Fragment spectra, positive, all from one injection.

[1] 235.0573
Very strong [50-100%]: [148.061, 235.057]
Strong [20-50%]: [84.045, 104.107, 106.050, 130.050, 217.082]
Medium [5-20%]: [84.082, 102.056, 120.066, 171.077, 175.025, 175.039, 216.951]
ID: Composition C6H13KN4NaO2+; not identified further. This ion alone may not settle the call. Eluted at 34 s.
Fragment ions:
84.045 = C4H6NO+
84.082 = C5H10N+
102.056 = C4H8NO2+
175.025 = C5H9KN2NaO+ (CH4N2O lost)
175.039 = C6H8KN4+ (H5NaO2 lost)
235.057 = C6H13KN4NaO2+ (precursor)

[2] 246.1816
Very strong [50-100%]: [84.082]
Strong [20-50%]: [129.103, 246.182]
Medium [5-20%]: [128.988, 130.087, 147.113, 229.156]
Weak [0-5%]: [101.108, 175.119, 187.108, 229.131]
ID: C11H24N3O3+; most likely C11H23N3O3 as [M+H]+. No structure assigned. Likely class: Carboxylic acids and derivatives. Eluted at 34 s.
Fragment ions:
84.082 = C5H10N+
129.103 = C6H13N2O+
130.087 = C6H12NO2+
147.113 = C6H15N2O2+ (C5H9NO lost)
229.156 = C11H21N2O3+ (NH3 lost)
246.182 = C11H24N3O3+ (precursor)
Possible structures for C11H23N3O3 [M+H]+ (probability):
Lysylvaline, CC(C)C(NC(=O)C(N)CCCCN)C(=O)O: 30%
Valyllysine, CC(C)C(N)C(=O)NC(CCCCN)C(=O)O: 5%
other: 65%

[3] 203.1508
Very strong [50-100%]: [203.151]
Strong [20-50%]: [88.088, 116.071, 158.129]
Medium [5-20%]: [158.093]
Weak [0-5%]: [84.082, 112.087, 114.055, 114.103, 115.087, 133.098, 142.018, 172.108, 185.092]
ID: C8H19N4O2+; most likely C8H18N4O2 as [M+H]+. No structure assigned. Eluted at 35 s.
Fragment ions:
84.082 = C5H10N+
88.088 = C3H10N3+
114.055 = C5H8NO2+ (C3H11N3 lost)
115.087 = C5H11N2O+ (C3H8N2O lost)
116.071 = C5H10NO2+ (C3H9N3 lost)
133.098 = C5H13N2O2+ (C3H6N2 lost)
158.093 = C6H12N3O2+ (C2H7N lost)
158.129 = C7H16N3O+ (CH3NO lost)
172.108 = C7H14N3O2+ (CH5N lost)
203.151 = C8H19N4O2+ (precursor)
Possible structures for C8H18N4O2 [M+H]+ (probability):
Symmetric dimethylarginine, CN=C(NC)NCCCC(N)C(=O)O: 40%
other: 60%

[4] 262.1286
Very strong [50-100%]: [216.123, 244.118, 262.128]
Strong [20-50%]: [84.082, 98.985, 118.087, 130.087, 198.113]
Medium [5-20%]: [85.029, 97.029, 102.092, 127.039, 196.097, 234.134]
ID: Composition C11H20NO6+; not identified further. Eluted at 40 s.
Fragment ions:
84.082 = C5H10N+
85.029 = C4H5O2+
97.029 = C5H5O2+
102.092 = C5H12NO+
118.087 = C5H12NO2+
127.039 = C6H7O3+
130.087 = C6H12NO2+
196.097 = C10H14NO3+ (CH6O3 lost)
198.113 = C10H16NO3+ (CH2O2 + H2O lost)
216.123 = C10H18NO4+ (CH2O2 lost)
262.128 = C11H20NO6+ (precursor)
Possible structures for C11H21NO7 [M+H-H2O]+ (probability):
N-(1-Deoxy-1-fructosyl)valine, CC(C)C(NCC1(O)OC(CO)C(O)C1O)C(=O)O: 15%
CC(C)C(NCC(=O)C(O)C(O)C(O)CO)C(=O)O: 10%
N-(1-deoxy-fructopyranos-1-yl)-valine betaine, CC(C)C(NCC1(O)OCC(O)C(O)C1O)C(=O)O: 4%
other: 71%

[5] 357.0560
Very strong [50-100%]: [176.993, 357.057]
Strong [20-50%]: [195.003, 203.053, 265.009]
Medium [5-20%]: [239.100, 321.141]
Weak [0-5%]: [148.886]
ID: C9H19NaO11P+; most likely C9H19O11P as [M+Na]+. No structure assigned. Eluted at 43 s.
Fragment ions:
176.993 = C3H7NaO5P+
195.003 = C3H9NaO6P+
265.009 = C6H11NaO8P+ (C3H8O3 lost)
357.057 = C9H19NaO11P+ (precursor)
Possible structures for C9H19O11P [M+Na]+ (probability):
Glycerylphosphoinositol, O=P(O)(OCC(O)CO)OC1C(O)C(O)C(O)C(O)C1O: 30%
O=P(O)(OC(CO)CO)OC1C(O)C(O)C(O)C(O)C1O (in silico): 5%
O=P(O)(OCC(O)CO)OC1OC(CO)C(O)C(O)C1O: 4%
other: 61%

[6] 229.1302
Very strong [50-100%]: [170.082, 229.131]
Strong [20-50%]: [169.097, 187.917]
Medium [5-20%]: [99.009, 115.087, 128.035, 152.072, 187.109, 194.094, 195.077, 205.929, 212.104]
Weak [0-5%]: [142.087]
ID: C9H17N4O3+; most likely C9H16N4O3 as [M+H]+. No structure assigned. Eluted at 51 s.
Fragment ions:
99.009 = C4H3O3+
115.087 = C5H11N2O+
128.035 = C5H6NO3+
152.072 = C8H10NO2+ (CH7N3O lost)
169.097 = C8H13N2O2+ (CH4N2O lost)
170.082 = C8H12NO3+ (CH5N3 lost)
187.109 = C8H15N2O3+ (CH2N2 lost)
194.094 = C9H12N3O2+ (H2O + NH3 lost)
212.104 = C9H14N3O3+ (NH3 lost)
229.131 = C9H17N4O3+ (precursor)

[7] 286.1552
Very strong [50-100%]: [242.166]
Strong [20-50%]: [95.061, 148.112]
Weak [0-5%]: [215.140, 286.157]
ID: C16H20N3O2+; most likely C16H19N3O2 as [M+H]+. No structure assigned. Eluted at 56 s.
Fragment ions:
95.061 = C5H7N2+
148.112 = C10H14N+
242.166 = C15H20N3+ (CO2 lost)
286.157 = C16H20N3O2+ (precursor)

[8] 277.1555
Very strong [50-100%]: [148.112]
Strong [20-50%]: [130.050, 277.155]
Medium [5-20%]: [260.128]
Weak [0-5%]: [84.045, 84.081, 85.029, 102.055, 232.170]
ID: C15H21N2O3+; most likely C15H20N2O3 as [M+H]+. No structure assigned. Likely class: Carboxylic acids and derivatives. Eluted at 143 s.
Fragment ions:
84.081 = C5H10N+
130.050 = C5H8NO3+
148.112 = C10H14N+
277.155 = C15H21N2O3+ (precursor)
Possible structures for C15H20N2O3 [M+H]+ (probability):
NC(CCC(=O)Nc1cccc2c1CCCC2)C(=O)O (in silico): 13%
NC(CCC(=O)Nc1ccc2c(c1)CCCC2)C(=O)O (in silico): 4%
other: 83%

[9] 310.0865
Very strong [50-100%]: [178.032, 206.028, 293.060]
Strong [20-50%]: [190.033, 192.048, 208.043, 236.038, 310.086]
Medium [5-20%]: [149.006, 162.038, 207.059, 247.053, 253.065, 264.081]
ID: C13H16N3O4S+; most likely C13H15N3O4S as [M+H]+. No structure assigned. Eluted at 160 s.
Fragment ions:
149.006 = C8H5OS+
162.038 = C9H8NS+
178.032 = C9H8NOS+
190.033 = C10H8NOS+
192.048 = C10H10NOS+
206.028 = C10H8NO2S+
207.059 = C10H11N2OS+
208.043 = C10H10NO2S+
236.038 = C11H10NO3S+ (C2H6N2O lost)
253.065 = C11H13N2O3S+ (C2H3NO lost)
264.081 = C12H14N3O2S+ (CH2O2 lost)
293.060 = C13H13N2O4S+ (NH3 lost)
310.086 = C13H16N3O4S+ (precursor)
Possible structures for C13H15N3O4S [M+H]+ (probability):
NC(Cc1cc(O)c2c(c1)SCC=N2)C(=O)NCC(=O)O (in silico): 12%
CNC(=O)C1=Nc2c(O)cc(CC(N)C(=O)O)cc2SC1 (in silico): 5%
other: 83%

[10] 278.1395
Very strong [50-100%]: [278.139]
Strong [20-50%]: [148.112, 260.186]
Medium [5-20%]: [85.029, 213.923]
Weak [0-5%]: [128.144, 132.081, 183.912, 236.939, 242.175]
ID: Composition C15H20NO4+; not identified further. Eluted at 167 s.
Fragment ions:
85.029 = C4H5O2+
148.112 = C10H14N+
278.139 = C15H20NO4+ (precursor)

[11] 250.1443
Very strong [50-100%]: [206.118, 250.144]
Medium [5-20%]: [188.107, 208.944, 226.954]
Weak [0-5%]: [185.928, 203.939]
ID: Composition C14H20NO3+; not identified further. Eluted at 169 s.
Fragment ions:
188.107 = C12H14NO+ (C2H6O2 lost)
206.118 = C12H16NO2+ (C2H4O lost)
250.144 = C14H20NO3+ (precursor)

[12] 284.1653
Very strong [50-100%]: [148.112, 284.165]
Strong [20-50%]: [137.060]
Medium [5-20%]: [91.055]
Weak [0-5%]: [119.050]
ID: Composition C18H22NO2+; not identified further. Eluted at 176 s.
Fragment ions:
91.055 = C7H7+
119.050 = C8H7O+
137.060 = C8H9O2+
148.112 = C10H14N+
284.165 = C18H22NO2+ (precursor)

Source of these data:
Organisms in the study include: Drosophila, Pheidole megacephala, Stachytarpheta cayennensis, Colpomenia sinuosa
Acquired on: Q Exactive
Extract: methanol-water (4:1)
Material: insect
Latitude and longitude as deposited: 21.63 N, 158.04 W
Method: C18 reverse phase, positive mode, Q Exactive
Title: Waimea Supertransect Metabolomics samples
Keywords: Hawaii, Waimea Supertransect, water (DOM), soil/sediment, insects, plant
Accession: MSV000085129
